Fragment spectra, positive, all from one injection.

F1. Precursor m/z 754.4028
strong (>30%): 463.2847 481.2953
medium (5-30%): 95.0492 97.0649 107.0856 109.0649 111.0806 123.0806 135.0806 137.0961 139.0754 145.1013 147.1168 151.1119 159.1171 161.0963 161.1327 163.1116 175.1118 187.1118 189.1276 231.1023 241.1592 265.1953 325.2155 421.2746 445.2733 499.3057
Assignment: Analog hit: Cucurbitacin B 2-O-beta-D-glucoside | CC(=O)OC(C)(C)C=CC(=O)C(C)(O)C1C(O)CC2(C)C3CC=C4C(CC(OC5OC(CO)C(O)C(O)C5O)C(=O)C4(C)C)C3(C)C(=O)CC12C | [M+NH4]+ | delta +15.9949 | +O. Ion C38H60NO14+, neutral C38H56O14. The scaffold is a hypothesis. It comes off at 3.3 min.
Assigned peaks: m/z 499.3057 C30H43O6+; m/z 481.2953 C30H41O5+; m/z 421.2746 C28H37O3+; m/z 325.2155 C22H29O2+; m/z 241.1592 C17H21O+; m/z 231.1023 C14H15O3+; m/z 189.1276 C13H17O+; m/z 187.1118 C13H15O+; m/z 175.1118 C12H15O+; m/z 163.1116 C11H15O+; m/z 161.1327 C12H17+; m/z 161.0963 C11H13O+; m/z 159.1171 C12H15+; m/z 147.1168 C11H15+; m/z 145.1013 C11H13+; m/z 139.0754 C8H11O2+; m/z 137.0961 C9H13O+; m/z 135.0806 C9H11O+; m/z 123.0806 C8H11O+; m/z 111.0806 C7H11O+; m/z 109.0649 C7H9O+; m/z 107.0856 C8H11+; m/z 97.0649 C6H9O+; m/z 95.0492 C6H7O+

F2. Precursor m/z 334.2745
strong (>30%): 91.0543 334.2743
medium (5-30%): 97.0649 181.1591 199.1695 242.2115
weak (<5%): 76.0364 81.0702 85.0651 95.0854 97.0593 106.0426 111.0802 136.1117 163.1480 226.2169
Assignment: Composition C21H36NO2+; not identified further. Confidence 0.99. It comes off at 3.3 min.
Assigned peaks: m/z 334.2743 C21H36NO2+ precursor; m/z 242.2115 C14H28NO2+ (loss of C7H8); m/z 226.2169 C14H28NO+; m/z 199.1695 C12H23O2+; m/z 181.1591 C12H21O+; m/z 163.1480 C12H19+; m/z 136.1117 C9H14N+; m/z 111.0802 C7H11O+; m/z 97.0649 C6H9O+; m/z 95.0854 C7H11+; m/z 91.0543 C7H7+; m/z 85.0651 C5H9O+; m/z 81.0702 C6H9+

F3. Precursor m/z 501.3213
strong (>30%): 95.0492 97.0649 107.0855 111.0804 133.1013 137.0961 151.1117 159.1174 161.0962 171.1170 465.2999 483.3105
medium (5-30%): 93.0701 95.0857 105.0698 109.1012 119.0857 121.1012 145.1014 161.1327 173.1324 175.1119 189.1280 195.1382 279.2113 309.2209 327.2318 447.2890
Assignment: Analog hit: 3-Epi-Isocucurbitacin D | CC(C)(O)C=CC(=O)C(C)(O)C1C(O)CC2(C)C3CC=C4C(CC(=O)C(O)C4(C)C)C3(C)C(=O)CC12C | [M+H-H2O]+ | delta +2.0157 | +H2. Ion formula C30H45O6+. The link is tentative. It comes off at 3.4 min.
Assigned peaks: m/z 483.3105 C30H43O5+ (loss of H2O); m/z 465.2999 C30H41O4+ (loss of 2 H2O); m/z 327.2318 C22H31O2+; m/z 189.1280 C13H17O+; m/z 175.1119 C12H15O+; m/z 173.1324 C13H17+; m/z 171.1170 C13H15+; m/z 161.1327 C12H17+; m/z 161.0962 C11H13O+; m/z 159.1174 C12H15+; m/z 151.1117 C10H15O+; m/z 145.1014 C11H13+; m/z 137.0961 C9H13O+; m/z 133.1013 C10H13+; m/z 121.1012 C9H13+; m/z 119.0857 C9H11+; m/z 111.0804 C7H11O+; m/z 109.1012 C8H13+; m/z 107.0855 C8H11+; m/z 105.0698 C8H9+; m/z 97.0649 C6H9O+; m/z 95.0857 C7H11+; m/z 95.0492 C6H7O+; m/z 93.0701 C7H9+

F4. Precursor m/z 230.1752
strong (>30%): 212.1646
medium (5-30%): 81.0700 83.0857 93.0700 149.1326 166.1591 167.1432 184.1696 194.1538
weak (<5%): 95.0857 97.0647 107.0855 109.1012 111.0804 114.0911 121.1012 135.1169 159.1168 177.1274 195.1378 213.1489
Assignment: Ion C12H24NO3+, likely [M+H]+ of C12H23NO3; structure open. Likely class: Fatty Acyls. Confidence 0.98. It comes off at 3.4 min.
Structure candidates for C12H23NO3 [M+H]+, most likely first: 0.21 12-amino-12-oxododecanoic acid, NC(=O)CCCCCCCCCCC(=O)O (in silico); 0.79 something else
Assigned peaks: m/z 212.1646 C12H22NO2+ (loss of H2O); m/z 194.1538 C12H20NO+ (loss of 2 H2O); m/z 184.1696 C11H22NO+ (loss of CH2O2); m/z 167.1432 C11H19O+ (loss of CH5NO2); m/z 166.1591 C11H20N+ (loss of CH2O2 + H2O); m/z 149.1326 C11H17+ (loss of CH7NO3); m/z 107.0855 C8H11+; m/z 93.0700 C7H9+; m/z 83.0857 C6H11+; m/z 81.0700 C6H9+

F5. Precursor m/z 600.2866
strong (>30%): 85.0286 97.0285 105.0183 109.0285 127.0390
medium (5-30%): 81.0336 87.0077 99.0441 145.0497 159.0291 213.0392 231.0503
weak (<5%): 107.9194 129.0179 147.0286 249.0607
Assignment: Ion C25H46NO15+, likely [M+NH4]+ of C25H42O15; structure open. Confidence 0.99. It comes off at 3.4 min.
Assigned peaks: m/z 249.0607 C9H13O8+; m/z 231.0503 C9H11O7+; m/z 213.0392 C9H9O6+; m/z 159.0291 C6H7O5+; m/z 147.0286 C5H7O5+; m/z 145.0497 C6H9O4+; m/z 127.0390 C6H7O3+; m/z 109.0285 C6H5O2+; m/z 105.0183 C3H5O4+; m/z 99.0441 C5H7O2+; m/z 97.0285 C5H5O2+; m/z 87.0077 C3H3O3+; m/z 85.0286 C4H5O2+; m/z 81.0336 C5H5O+

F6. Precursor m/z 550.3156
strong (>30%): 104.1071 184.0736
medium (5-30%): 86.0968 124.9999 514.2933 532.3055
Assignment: Composition C26H49NO9P+; not identified further. Likely class: Glycerophospholipids. Confidence 0.93. It comes off at 3.5 min.
Assigned peaks: m/z 532.3055 C26H47NO8P+ (loss of H2O); m/z 514.2933 C26H45NO7P+ (loss of 2 H2O); m/z 184.0736 C5H15NO4P+; m/z 124.9999 C2H6O4P+; m/z 104.1071 C5H14NO+; m/z 86.0968 C5H12N+

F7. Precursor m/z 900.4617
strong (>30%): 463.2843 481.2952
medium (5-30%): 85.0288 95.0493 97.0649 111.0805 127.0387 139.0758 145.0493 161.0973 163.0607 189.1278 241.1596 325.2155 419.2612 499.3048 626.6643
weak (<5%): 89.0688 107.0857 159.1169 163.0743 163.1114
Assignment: Ion C44H70NO18+, likely [M+NH4]+ of C44H66O18; structure open. Likely class: Steroids and steroid derivatives. Confidence 0.95. It comes off at 3.6 min.
Structure candidates for C44H66O18 [M+NH4]+, most likely first: 0.06 CC(=O)OC(C)(C)C=CC(=O)C(C)(O)C1C(O)CC2(C)C3CC=C4C(CC(OC5OC(CO)C(O)C(O)C5OC5OC(CO)C(O)C(O)C5O)C(=O)C4(C)C)C3(C)C(=O)CC12C (in silico); 0.04 CC(=O)OC(C)(C)C=CC(=O)C(C)(O)C1C(O)CC2(C)C3CC=C4C(CC(OC5OC(CO)C(OC6OC(CO)C(O)C(O)C6O)C(O)C5O)C(=O)C4(C)C)C3(C)C(=O)CC12C (in silico); 0.90 something else
Assigned peaks: m/z 499.3048 C30H43O6+; m/z 481.2952 C30H41O5+; m/z 463.2843 C30H39O4+; m/z 325.2155 C22H29O2+; m/z 241.1596 C17H21O+; m/z 189.1278 C13H17O+; m/z 163.1114 C11H15O+; m/z 163.0607 C6H11O5+; m/z 159.1169 C12H15+; m/z 145.0493 C6H9O4+; m/z 139.0758 C8H11O2+; m/z 127.0387 C6H7O3+; m/z 111.0805 C7H11O+; m/z 107.0857 C8H11+; m/z 97.0649 C6H9O+; m/z 95.0493 C6H7O+; m/z 85.0288 C4H5O2+

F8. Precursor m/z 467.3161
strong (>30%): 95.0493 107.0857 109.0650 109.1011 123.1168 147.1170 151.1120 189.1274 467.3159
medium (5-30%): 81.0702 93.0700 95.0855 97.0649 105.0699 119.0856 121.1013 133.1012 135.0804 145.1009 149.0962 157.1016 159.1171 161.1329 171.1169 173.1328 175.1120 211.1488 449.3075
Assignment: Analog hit: 3-Epi-Isocucurbitacin D | CC(C)(O)C=CC(=O)C(C)(O)C1C(O)CC2(C)C3CC=C4C(CC(=O)C(O)C4(C)C)C3(C)C(=O)CC12C | [M+H-2H2O]+ | delta -13.9793 | +H2 -O. Ion formula C30H43O4+. Suggests a carbonyl reduced to CH2. The link is tentative. It comes off at 3.6 min.
Assigned peaks: m/z 467.3159 C30H43O4+ precursor; m/z 189.1274 C13H17O+; m/z 175.1120 C12H15O+; m/z 173.1328 C13H17+; m/z 171.1169 C13H15+; m/z 161.1329 C12H17+; m/z 159.1171 C12H15+; m/z 157.1016 C12H13+; m/z 151.1120 C10H15O+; m/z 149.0962 C10H13O+; m/z 147.1170 C11H15+; m/z 145.1009 C11H13+; m/z 135.0804 C9H11O+; m/z 133.1012 C10H13+; m/z 123.1168 C9H15+; m/z 121.1013 C9H13+; m/z 119.0856 C9H11+; m/z 109.1011 C8H13+; m/z 109.0650 C7H9O+; m/z 107.0857 C8H11+; m/z 105.0699 C8H9+; m/z 97.0649 C6H9O+; m/z 95.0855 C7H11+; m/z 95.0493 C6H7O+; m/z 93.0700 C7H9+; m/z 81.0702 C6H9+

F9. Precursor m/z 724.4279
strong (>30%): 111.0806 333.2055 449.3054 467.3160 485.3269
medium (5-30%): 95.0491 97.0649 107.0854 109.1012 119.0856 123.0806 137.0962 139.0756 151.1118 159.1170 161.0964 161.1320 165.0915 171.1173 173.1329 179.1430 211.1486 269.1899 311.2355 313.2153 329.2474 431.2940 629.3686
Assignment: Ion C38H62NO12+, likely [M+NH4]+ of C38H58O12; structure open. Likely class: Steroids and steroid derivatives. Confidence 1.00. It comes off at 3.6 min.
Structure candidates for C38H58O12 [M+NH4]+, most likely first: 0.07 CC(=O)OC(C)(C)C=CC(=O)C(C)(O)C1CCC2(C)C3CC=C4C(CC(OC5OC(CO)C(O)C(O)C5O)C(O)C4(C)C)C3(C)C(=O)CC12C; 0.04 CC(=O)OC(C)(C)C=CC(=O)C(C)(O)C1C(O)CC2(C)C3CC=C4C(CC(OC5OC(CO)C(O)C(O)C5O)C(=O)C4(C)C)C3(C)CCC12C (in silico); 0.03 CC(=O)OC(C)(C)C=CC(=O)C(C)(O)C1C(O)CC2(C)C3CC=C4C(CCC(OC5OC(CO)C(O)C(O)C5O)C4(C)C)C3(C)C(=O)CC12C (in silico); 0.86 something else
Assigned peaks: m/z 629.3686 C36H53O9+ (loss of C2H9NO3); m/z 485.3269 C30H45O5+; m/z 467.3160 C30H43O4+; m/z 333.2055 C20H29O4+; m/z 329.2474 C22H33O2+; m/z 313.2153 C21H29O2+; m/z 269.1899 C19H25O+; m/z 211.1486 C16H19+; m/z 179.1430 C12H19O+; m/z 173.1329 C13H17+; m/z 171.1173 C13H15+; m/z 165.0915 C10H13O2+; m/z 161.1320 C12H17+; m/z 161.0964 C11H13O+; m/z 159.1170 C12H15+; m/z 151.1118 C10H15O+; m/z 139.0756 C8H11O2+; m/z 137.0962 C9H13O+; m/z 123.0806 C8H11O+; m/z 119.0856 C9H11+; m/z 111.0806 C7H11O+; m/z 109.1012 C8H13+; m/z 107.0854 C8H11+; m/z 97.0649 C6H9O+; m/z 95.0491 C6H7O+

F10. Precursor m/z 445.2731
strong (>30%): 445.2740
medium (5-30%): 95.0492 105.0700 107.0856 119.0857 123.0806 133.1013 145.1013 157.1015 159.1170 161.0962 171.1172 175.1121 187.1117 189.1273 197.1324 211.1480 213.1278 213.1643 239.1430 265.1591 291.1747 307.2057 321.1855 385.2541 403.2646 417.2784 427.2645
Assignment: Ion formula probably C30H37O3+. This ion alone may not settle the call. Confidence 0.74. It comes off at 3.7 min.
Assigned peaks: m/z 445.2740 C30H37O3+ precursor; m/z 427.2645 C30H35O2+ (loss of H2O); m/z 417.2784 C29H37O2+ (loss of CO); m/z 403.2646 C28H35O2+ (loss of C2H2O); m/z 385.2541 C28H33O+ (loss of C2H4O2); m/z 321.1855 C22H25O2+; m/z 307.2057 C22H27O+; m/z 291.1747 C21H23O+; m/z 265.1591 C19H21O+; m/z 239.1430 C17H19O+; m/z 213.1643 C16H21+; m/z 213.1278 C15H17O+; m/z 211.1480 C16H19+; m/z 197.1324 C15H17+; m/z 189.1273 C13H17O+; m/z 187.1117 C13H15O+; m/z 175.1121 C12H15O+; m/z 171.1172 C13H15+; m/z 161.0962 C11H13O+; m/z 159.1170 C12H15+; m/z 157.1015 C12H13+; m/z 145.1013 C11H13+; m/z 133.1013 C10H13+; m/z 123.0806 C8H11O+; m/z 119.0857 C9H11+; m/z 107.0856 C8H11+; m/z 105.0700 C8H9+; m/z 95.0492 C6H7O+

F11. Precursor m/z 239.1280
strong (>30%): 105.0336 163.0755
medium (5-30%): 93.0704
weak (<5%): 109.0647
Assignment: Ion C13H19O4+, likely [M+H]+ of C13H18O4; structure open. Likely class: Benzene and substituted derivatives. Confidence 0.97. It comes off at 3.8 min.
Assigned peaks: m/z 163.0755 C10H11O2+ (loss of C3H8O2); m/z 109.0647 C7H9O+; m/z 105.0336 C7H5O+; m/z 93.0704 C7H9+

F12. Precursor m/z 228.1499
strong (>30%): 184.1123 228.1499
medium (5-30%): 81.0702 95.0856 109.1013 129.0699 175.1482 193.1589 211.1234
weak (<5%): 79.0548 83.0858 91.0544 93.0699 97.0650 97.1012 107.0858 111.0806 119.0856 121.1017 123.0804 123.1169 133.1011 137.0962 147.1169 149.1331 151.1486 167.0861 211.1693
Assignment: Composition C14H18N3+; not identified further. Confidence 0.98. It comes off at 3.9 min.
Assigned peaks: m/z 228.1499 C14H18N3+ precursor; m/z 211.1234 C14H15N2+ (loss of NH3); m/z 184.1123 C13H14N+ (loss of CH4N2); m/z 147.1169 C11H15+ (loss of C3H3N3); m/z 133.1011 C10H13+ (loss of C4H5N3); m/z 129.0699 C10H9+ (loss of C4H9N3); m/z 119.0856 C9H11+; m/z 109.1013 C8H13+; m/z 97.1012 C7H13+; m/z 95.0856 C7H11+; m/z 93.0699 C7H9+; m/z 83.0858 C6H11+; m/z 81.0702 C6H9+

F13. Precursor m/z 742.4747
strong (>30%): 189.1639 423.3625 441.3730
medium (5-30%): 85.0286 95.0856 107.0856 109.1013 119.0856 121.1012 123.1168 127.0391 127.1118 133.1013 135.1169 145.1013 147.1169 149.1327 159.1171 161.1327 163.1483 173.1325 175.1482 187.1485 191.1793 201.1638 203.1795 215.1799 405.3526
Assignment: Ion C39H68NO12+, likely [M+NH4]+ of C39H64O12; structure open. Confidence 0.95. It comes off at 3.9 min.
Assigned peaks: m/z 441.3730 C30H49O2+; m/z 423.3625 C30H47O+; m/z 405.3526 C30H45+; m/z 215.1799 C16H23+; m/z 203.1795 C15H23+; m/z 201.1638 C15H21+; m/z 191.1793 C14H23+; m/z 189.1639 C14H21+; m/z 187.1485 C14H19+; m/z 175.1482 C13H19+; m/z 173.1325 C13H17+; m/z 163.1483 C12H19+; m/z 161.1327 C12H17+; m/z 159.1171 C12H15+; m/z 149.1327 C11H17+; m/z 147.1169 C11H15+; m/z 145.1013 C11H13+; m/z 135.1169 C10H15+; m/z 133.1013 C10H13+; m/z 127.1118 C8H15O+; m/z 127.0391 C6H7O3+; m/z 123.1168 C9H15+; m/z 121.1012 C9H13+; m/z 119.0856 C9H11+; m/z 109.1013 C8H13+; m/z 107.0856 C8H11+; m/z 95.0856 C7H11+; m/z 85.0286 C4H5O2+

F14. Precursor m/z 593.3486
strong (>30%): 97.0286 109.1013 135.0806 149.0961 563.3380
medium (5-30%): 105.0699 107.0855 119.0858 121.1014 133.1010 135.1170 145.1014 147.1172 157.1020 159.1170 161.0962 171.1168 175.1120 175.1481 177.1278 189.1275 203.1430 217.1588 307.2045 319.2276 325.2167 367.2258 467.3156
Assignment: Composition C36H49O7+; not identified further. This ion alone may not settle the call. Confidence 0.94. It comes off at 3.9 min.
Assigned peaks: m/z 563.3380 C35H47O6+ (loss of CH2O); m/z 467.3156 C30H43O4+; m/z 367.2258 C24H31O3+; m/z 325.2167 C22H29O2+; m/z 319.2276 C20H31O3+; m/z 217.1588 C15H21O+; m/z 203.1430 C14H19O+; m/z 189.1275 C13H17O+; m/z 177.1278 C12H17O+; m/z 175.1481 C13H19+; m/z 175.1120 C12H15O+; m/z 171.1168 C13H15+; m/z 161.0962 C11H13O+; m/z 159.1170 C12H15+; m/z 157.1020 C12H13+; m/z 149.0961 C10H13O+; m/z 147.1172 C11H15+; m/z 145.1014 C11H13+; m/z 135.1170 C10H15+; m/z 135.0806 C9H11O+; m/z 133.1010 C10H13+; m/z 121.1014 C9H13+; m/z 119.0858 C9H11+; m/z 109.1013 C8H13+; m/z 107.0855 C8H11+; m/z 105.0699 C8H9+; m/z 97.0286 C5H5O2+

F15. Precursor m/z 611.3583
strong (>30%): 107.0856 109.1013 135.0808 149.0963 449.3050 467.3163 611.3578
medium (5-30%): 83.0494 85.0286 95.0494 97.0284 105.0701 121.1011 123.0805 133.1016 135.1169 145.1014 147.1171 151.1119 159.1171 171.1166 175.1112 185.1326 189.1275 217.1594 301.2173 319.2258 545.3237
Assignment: Composition C36H51O8+; not identified further. Confidence 0.97. It comes off at 3.9 min.
Assigned peaks: m/z 611.3578 C36H51O8+ precursor; m/z 467.3163 C30H43O4+; m/z 449.3050 C30H41O3+; m/z 319.2258 C20H31O3+; m/z 301.2173 C20H29O2+; m/z 217.1594 C15H21O+; m/z 189.1275 C13H17O+; m/z 185.1326 C14H17+; m/z 175.1112 C12H15O+; m/z 171.1166 C13H15+; m/z 159.1171 C12H15+; m/z 151.1119 C10H15O+; m/z 149.0963 C10H13O+; m/z 147.1171 C11H15+; m/z 145.1014 C11H13+; m/z 135.1169 C10H15+; m/z 135.0808 C9H11O+; m/z 133.1016 C10H13+; m/z 123.0805 C8H11O+; m/z 121.1011 C9H13+; m/z 109.1013 C8H13+; m/z 107.0856 C8H11+; m/z 105.0701 C8H9+; m/z 97.0284 C5H5O2+; m/z 95.0494 C6H7O+; m/z 85.0286 C4H5O2+; m/z 83.0494 C5H7O+

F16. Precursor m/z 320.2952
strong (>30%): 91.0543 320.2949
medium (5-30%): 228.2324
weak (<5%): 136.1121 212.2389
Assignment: Composition C21H38NO+; not identified further. Likely class: Benzene and substituted derivatives. Confidence 1.00. It comes off at 4.0 min.
Structure candidates for C21H38NO [M]+, most likely first: 0.18 benzyl-(2-hydroxydodecyl)-dimethylazanium, CCCCCCCCCCC(O)C[N+](C)(C)Cc1ccccc1; 0.12 benzyl-(12-hydroxydodecyl)-dimethylazanium, C[N+](C)(CCCCCCCCCCCCO)Cc1ccccc1; 0.05 benzyl-(11-hydroxydodecyl)-dimethylazanium, CC(O)CCCCCCCCCC[N+](C)(C)Cc1ccccc1; 0.65 something else
Assigned peaks: m/z 320.2949 C21H38NO+ precursor; m/z 228.2324 C14H30NO+ (loss of C7H8); m/z 91.0543 C7H7+

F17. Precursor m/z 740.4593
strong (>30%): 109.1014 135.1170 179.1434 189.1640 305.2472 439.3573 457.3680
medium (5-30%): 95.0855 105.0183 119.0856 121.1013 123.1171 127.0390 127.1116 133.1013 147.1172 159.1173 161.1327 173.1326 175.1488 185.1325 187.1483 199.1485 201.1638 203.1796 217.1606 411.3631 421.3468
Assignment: Ion C39H66NO12+, likely [M+NH4]+ of C39H62O12; structure open. Confidence 0.97. It comes off at 4.0 min.
Assigned peaks: m/z 457.3680 C30H49O3+; m/z 439.3573 C30H47O2+; m/z 421.3468 C30H45O+; m/z 411.3631 C29H47O+; m/z 305.2472 C20H33O2+; m/z 203.1796 C15H23+; m/z 201.1638 C15H21+; m/z 199.1485 C15H19+; m/z 189.1640 C14H21+; m/z 187.1483 C14H19+; m/z 185.1325 C14H17+; m/z 179.1434 C12H19O+; m/z 175.1488 C13H19+; m/z 173.1326 C13H17+; m/z 161.1327 C12H17+; m/z 159.1173 C12H15+; m/z 147.1172 C11H15+; m/z 135.1170 C10H15+; m/z 133.1013 C10H13+; m/z 127.1116 C8H15O+; m/z 127.0390 C6H7O3+; m/z 123.1171 C9H15+; m/z 121.1013 C9H13+; m/z 119.0856 C9H11+; m/z 109.1014 C8H13+; m/z 105.0183 C3H5O4+; m/z 95.0855 C7H11+

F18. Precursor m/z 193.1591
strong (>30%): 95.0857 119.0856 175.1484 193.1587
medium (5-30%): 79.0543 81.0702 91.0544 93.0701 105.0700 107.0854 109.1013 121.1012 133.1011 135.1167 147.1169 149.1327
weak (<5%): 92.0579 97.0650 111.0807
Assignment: Composition C13H21O+; not identified further. Possibly formed in the source. Confidence 1.00. It comes off at 4.0 min.
Assigned peaks: m/z 193.1587 C13H21O+ precursor; m/z 175.1484 C13H19+ (loss of H2O); m/z 149.1327 C11H17+ (loss of C2H4O); m/z 147.1169 C11H15+ (loss of C2H6O); m/z 135.1167 C10H15+ (loss of C3H6O); m/z 133.1011 C10H13+ (loss of C3H8O); m/z 121.1012 C9H13+ (loss of C4H8O); m/z 119.0856 C9H11+ (loss of C4H10O); m/z 111.0807 C7H11O+ (loss of C6H10); m/z 109.1013 C8H13+ (loss of C5H8O); m/z 107.0854 C8H11+ (loss of C5H10O); m/z 105.0700 C8H9+ (loss of C5H12O); m/z 95.0857 C7H11+ (loss of C6H10O); m/z 93.0701 C7H9+; m/z 91.0544 C7H7+; m/z 81.0702 C6H9+; m/z 79.0543 C6H7+

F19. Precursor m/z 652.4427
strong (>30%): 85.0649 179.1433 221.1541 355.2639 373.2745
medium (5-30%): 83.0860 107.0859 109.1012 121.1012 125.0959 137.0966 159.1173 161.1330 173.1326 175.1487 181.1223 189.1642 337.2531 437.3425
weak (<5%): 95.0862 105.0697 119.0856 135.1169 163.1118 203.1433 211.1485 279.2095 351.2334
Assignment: Ion C36H62NO9+, likely [M+NH4]+ of C36H58O9; structure open. Confidence 0.93. It comes off at 4.0 min.
Structure candidates for C36H58O9 [M+NH4]+, most likely first: 0.11 C=C(C)C=CCC(C)(O)C1CCC2(C)C1C(OC1OC(CO)C(O)C(O)C1O)CC1C(C)(CCC(=O)O)C(C(=C)C)CCC12C; 0.89 something else
Assigned peaks: m/z 373.2745 C24H37O3+; m/z 355.2639 C24H35O2+; m/z 337.2531 C24H33O+; m/z 221.1541 C14H21O2+; m/z 211.1485 C16H19+; m/z 203.1433 C14H19O+; m/z 189.1642 C14H21+; m/z 181.1223 C11H17O2+; m/z 179.1433 C12H19O+; m/z 175.1487 C13H19+; m/z 173.1326 C13H17+; m/z 163.1118 C11H15O+; m/z 161.1330 C12H17+; m/z 159.1173 C12H15+; m/z 137.0966 C9H13O+; m/z 135.1169 C10H15+; m/z 125.0959 C8H13O+; m/z 121.1012 C9H13+; m/z 119.0856 C9H11+; m/z 109.1012 C8H13+; m/z 107.0859 C8H11+; m/z 95.0862 C7H11+; m/z 85.0649 C5H9O+; m/z 83.0860 C6H11+

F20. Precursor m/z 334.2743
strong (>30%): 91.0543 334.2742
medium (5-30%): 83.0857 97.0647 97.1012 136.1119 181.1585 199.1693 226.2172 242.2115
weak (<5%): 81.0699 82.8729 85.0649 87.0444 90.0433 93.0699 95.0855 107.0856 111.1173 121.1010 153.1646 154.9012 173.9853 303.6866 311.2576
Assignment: Composition C21H36NO2+; not identified further. Confidence 0.99. It comes off at 4.0 min.
Assigned peaks: m/z 334.2742 C21H36NO2+ precursor; m/z 242.2115 C14H28NO2+ (loss of C7H8); m/z 226.2172 C14H28NO+; m/z 199.1693 C12H23O2+; m/z 181.1585 C12H21O+; m/z 136.1119 C9H14N+; m/z 121.1010 C9H13+; m/z 107.0856 C8H11+; m/z 97.1012 C7H13+; m/z 97.0647 C6H9O+; m/z 95.0855 C7H11+; m/z 91.0543 C7H7+; m/z 87.0444 C4H7O2+; m/z 83.0857 C6H11+; m/z 81.0699 C6H9+

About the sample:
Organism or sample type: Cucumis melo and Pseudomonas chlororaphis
Acquired on: Q Exactive
Study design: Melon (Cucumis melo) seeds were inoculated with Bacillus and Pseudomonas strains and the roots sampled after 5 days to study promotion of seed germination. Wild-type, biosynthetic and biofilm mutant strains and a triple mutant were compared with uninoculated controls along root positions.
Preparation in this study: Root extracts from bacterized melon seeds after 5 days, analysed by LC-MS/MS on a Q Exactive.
Run details: material: seed root; treatment: Pseudomonas chlororaphis 1606; time: 5 days; setting: root position: inicio
Study: Bacterized roots 3
MassIVE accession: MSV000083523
